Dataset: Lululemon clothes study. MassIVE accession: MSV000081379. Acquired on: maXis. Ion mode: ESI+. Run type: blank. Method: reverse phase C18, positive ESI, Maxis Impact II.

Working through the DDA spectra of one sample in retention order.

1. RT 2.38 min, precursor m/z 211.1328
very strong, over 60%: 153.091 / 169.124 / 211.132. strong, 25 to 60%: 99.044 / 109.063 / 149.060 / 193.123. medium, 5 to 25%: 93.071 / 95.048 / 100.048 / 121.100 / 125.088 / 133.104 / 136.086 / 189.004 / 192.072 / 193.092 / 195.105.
The ion is C12H19O3+. (p = 0.97).
Peak assignments: 211.132: precursor | 193.123: C12H17O2+ (H2O lost) | 169.124: C10H17O2+ (C2H2O lost) | 153.091: C9H13O2+ (C3H6O lost) | 149.060: C9H9O2+ (C3H10O lost) | 121.100: C9H13+ (C3H6O3 lost) | 99.044: C5H7O2+ (C7H12O lost) | 95.048: C6H7O+ (C6H12O2 lost) | 93.071: C7H9+ (C5H10O3 lost)

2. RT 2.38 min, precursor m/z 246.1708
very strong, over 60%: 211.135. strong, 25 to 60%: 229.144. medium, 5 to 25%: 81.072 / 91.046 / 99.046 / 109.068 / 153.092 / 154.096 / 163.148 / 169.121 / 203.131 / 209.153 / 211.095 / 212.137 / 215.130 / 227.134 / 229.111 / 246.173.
The ion is C12H24NO4+. (p = 0.96).
Peak assignments: 246.173: precursor | 229.144: C12H21O4+ (NH3 lost) | 215.130: C11H19O4+ (CH5N lost) | 211.135: C12H19O3+ (H2O + NH3 lost) | 169.121: C10H17O2+ (C2H7NO2 lost) | 153.092: C9H13O2+ (C3H11NO2 lost) | 99.046: C5H7O2+ (C7H17NO2 lost)

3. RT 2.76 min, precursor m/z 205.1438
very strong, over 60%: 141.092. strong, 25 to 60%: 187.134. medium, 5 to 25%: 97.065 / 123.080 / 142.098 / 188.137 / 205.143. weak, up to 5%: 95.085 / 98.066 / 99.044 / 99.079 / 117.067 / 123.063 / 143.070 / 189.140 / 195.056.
C10H21O4+; most likely C10H20O4 as [M+H]+. No structure assigned. (p = 0.92).
Peak assignments: 205.143: precursor | 187.134: C10H19O3+ (H2O lost) | 141.092: C8H13O2+ (C2H8O2 lost) | 123.080: C8H11O+ (C2H10O3 lost) | 97.065: C6H9O+ (C4H12O3 lost) | 95.085: C7H11+ (C3H10O4 lost)

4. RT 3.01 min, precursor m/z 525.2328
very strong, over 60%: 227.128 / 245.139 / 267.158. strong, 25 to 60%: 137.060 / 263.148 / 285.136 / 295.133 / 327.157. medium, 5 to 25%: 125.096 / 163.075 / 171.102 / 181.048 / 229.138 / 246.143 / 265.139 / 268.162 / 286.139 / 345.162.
C26H37O11+; most likely C26H36O11 as [M+H]+. No structure assigned. (p = 0.94).
Chance of each structure for C26H36O11 [M+H]+: 0.27 Secoisolariciresinol monoglucoside, COc1cc(CC(CO)C(COC2OC(CO)C(O)C(O)C2O)Cc2ccc(O)c(OC)c2)ccc1O | 0.73 other
Peak assignments: 327.157: C20H23O4+ (C6H14O7 lost) | 285.136: C14H21O6+ | 267.158: C15H23O4+ | 263.148: C12H23O6+ | 245.139: C12H21O5+ | 227.128: C12H19O4+ | 181.048: C9H9O4+ | 171.102: C9H15O3+ | 163.075: C10H11O2+ | 137.060: C8H9O2+ | 125.096: C8H13O+

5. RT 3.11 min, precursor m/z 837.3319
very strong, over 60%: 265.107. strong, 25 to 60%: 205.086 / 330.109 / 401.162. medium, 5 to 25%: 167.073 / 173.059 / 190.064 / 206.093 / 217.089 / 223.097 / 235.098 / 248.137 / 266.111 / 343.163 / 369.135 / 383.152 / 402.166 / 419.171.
The ion is C44H53O16+. (p = 1.00).
Peak assignments: 419.171: C22H27O8+ | 369.135: C21H21O6+ | 343.163: C13H27O10+ | 265.107: C14H17O5+ | 235.098: C13H15O4+ | 223.097: C12H15O4+ | 205.086: C12H13O3+ | 173.059: C11H9O2+

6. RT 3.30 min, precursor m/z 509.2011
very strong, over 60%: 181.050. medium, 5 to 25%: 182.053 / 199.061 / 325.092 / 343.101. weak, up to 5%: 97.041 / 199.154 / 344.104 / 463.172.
C25H33O11+; most likely C25H32O11 as [M+H]+. No structure assigned. Likely class: Tannins. (p = 0.93).
Peak assignments: 343.101: C15H19O9+ (C10H14O2 lost) | 325.092: C15H17O8+ (C10H16O3 lost) | 199.061: C9H11O5+ | 181.050: C9H9O4+

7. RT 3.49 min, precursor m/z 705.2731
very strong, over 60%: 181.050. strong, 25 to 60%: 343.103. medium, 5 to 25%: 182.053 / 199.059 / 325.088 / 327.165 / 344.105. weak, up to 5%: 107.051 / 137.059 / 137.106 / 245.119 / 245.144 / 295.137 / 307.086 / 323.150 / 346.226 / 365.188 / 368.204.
C35H45O15+; most likely C35H44O15 as [M+H]+. No structure assigned. Likely class: Lignan glycosides. (p = 0.94).
Chance of each structure for C35H44O15 [M+H]+: 0.16 COc1cc(CC(CO)C(CO)Cc2ccc(OC3OC(COC(=O)c4cc(OC)c(O)c(OC)c4)C(O)C(O)C3O)c(OC)c2)ccc1O (in silico) | 0.84 other
Peak assignments: 343.103: C15H19O9+ | 327.165: C13H27O9+ | 295.137: C12H23O8+ | 245.119: C15H17O3+ | 199.059: C9H11O5+ | 181.050: C9H9O4+

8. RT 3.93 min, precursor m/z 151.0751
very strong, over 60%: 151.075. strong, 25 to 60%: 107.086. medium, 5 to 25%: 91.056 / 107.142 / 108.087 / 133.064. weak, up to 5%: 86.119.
The ion is C9H11O2+. Likely class: Benzene and substituted derivatives. (p = 1.00).
Peak assignments: 151.075: precursor | 133.064: C9H9O+ (H2O lost) | 107.086: C8H11+ (CO2 lost) | 91.056: C7H7+ (C2H4O2 lost)

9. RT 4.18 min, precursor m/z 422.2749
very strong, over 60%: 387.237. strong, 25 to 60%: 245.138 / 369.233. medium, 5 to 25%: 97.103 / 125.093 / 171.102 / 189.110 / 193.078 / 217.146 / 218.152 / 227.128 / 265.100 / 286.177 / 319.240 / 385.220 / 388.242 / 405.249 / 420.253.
The ion is C20H40NO8+. Likely class: Fatty Acyls. (p = 1.00).
Peak assignments: 405.249: C20H37O8+ (NH3 lost) | 387.237: C20H35O7+ (H2O + NH3 lost) | 245.138: C12H21O5+ (C8H19NO3 lost) | 227.128: C12H19O4+ (C8H21NO4 lost) | 218.152: C14H20NO+ | 189.110: C9H17O4+ | 171.102: C9H15O3+ | 97.103: C7H13+

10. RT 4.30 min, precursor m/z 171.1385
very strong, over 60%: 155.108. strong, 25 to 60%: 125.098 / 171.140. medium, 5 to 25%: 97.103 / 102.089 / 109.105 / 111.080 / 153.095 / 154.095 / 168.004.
C10H19O2+; most likely C10H18O2 as [M+H]+. No structure assigned. (p = 0.92).
Peak assignments: 171.140: precursor | 155.108: C9H15O2+ (CH4 lost) | 125.098: C8H13O+ (C2H6O lost) | 111.080: C7H11O+ (C3H8O lost)

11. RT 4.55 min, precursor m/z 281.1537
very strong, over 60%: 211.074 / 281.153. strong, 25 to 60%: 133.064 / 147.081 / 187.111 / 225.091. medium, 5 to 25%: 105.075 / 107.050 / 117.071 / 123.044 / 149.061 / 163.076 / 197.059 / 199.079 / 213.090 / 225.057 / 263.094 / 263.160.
C19H21O2+; most likely C19H20O2 as [M+H]+. No structure assigned. (p = 0.96).
Chance of each structure for C19H20O2 [M+H]+: 0.13 Oc1ccc2cc1Oc1ccc(cc1)CCC=CCCC2 (in silico) | 0.87 other
Peak assignments: 281.153: precursor | 225.091: C15H13O2+ (C4H8 lost) | 213.090: C14H13O2+ (C5H8 lost) | 211.074: C14H11O2+ (C5H10 lost) | 197.059: C13H9O2+ (C6H12 lost) | 187.111: C13H15O+ (C6H6O lost) | 163.076: C10H11O2+ (C9H10 lost) | 149.061: C9H9O2+ (C10H12 lost) | 147.081: C10H11O+ (C9H10O lost) | 133.064: C9H9O+ (C10H12O lost) | 123.044: C7H7O2+ (C12H14 lost) | 117.071: C9H9+ (C10H12O2 lost) | 107.050: C7H7O+ (C12H14O lost)

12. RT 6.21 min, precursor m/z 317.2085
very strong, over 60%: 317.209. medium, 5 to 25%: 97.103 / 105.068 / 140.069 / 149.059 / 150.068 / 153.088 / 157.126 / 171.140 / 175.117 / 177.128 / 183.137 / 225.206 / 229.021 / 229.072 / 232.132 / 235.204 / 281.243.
The ion is C18H30NaO3+. Another ion of the same compound would help confirm this. (p = 0.96).
Peak assignments: 317.209: precursor | 177.128: C12H17O+ (C6H13NaO2 lost) | 171.140: C10H19O2+ (C8H11NaO lost) | 153.088: C7H14NaO2+ (C11H16O lost) | 97.103: C7H13+

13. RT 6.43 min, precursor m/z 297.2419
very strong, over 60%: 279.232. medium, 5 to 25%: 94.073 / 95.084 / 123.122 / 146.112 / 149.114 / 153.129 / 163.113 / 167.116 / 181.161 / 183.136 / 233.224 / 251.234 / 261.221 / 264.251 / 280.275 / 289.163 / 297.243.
The ion is C18H33O3+. (p = 0.99).
Peak assignments: 297.243: precursor | 279.232: C18H31O2+ (H2O lost) | 261.221: C18H29O+ (2 H2O lost) | 251.234: C17H31O+ (CH2O2 lost) | 233.224: C17H29+ (CH2O2 + H2O lost) | 181.161: C12H21O+ (C6H12O2 lost) | 163.113: C11H15O+ (C7H18O2 lost) | 153.129: C10H17O+ (C8H16O2 lost) | 95.084: C7H11+
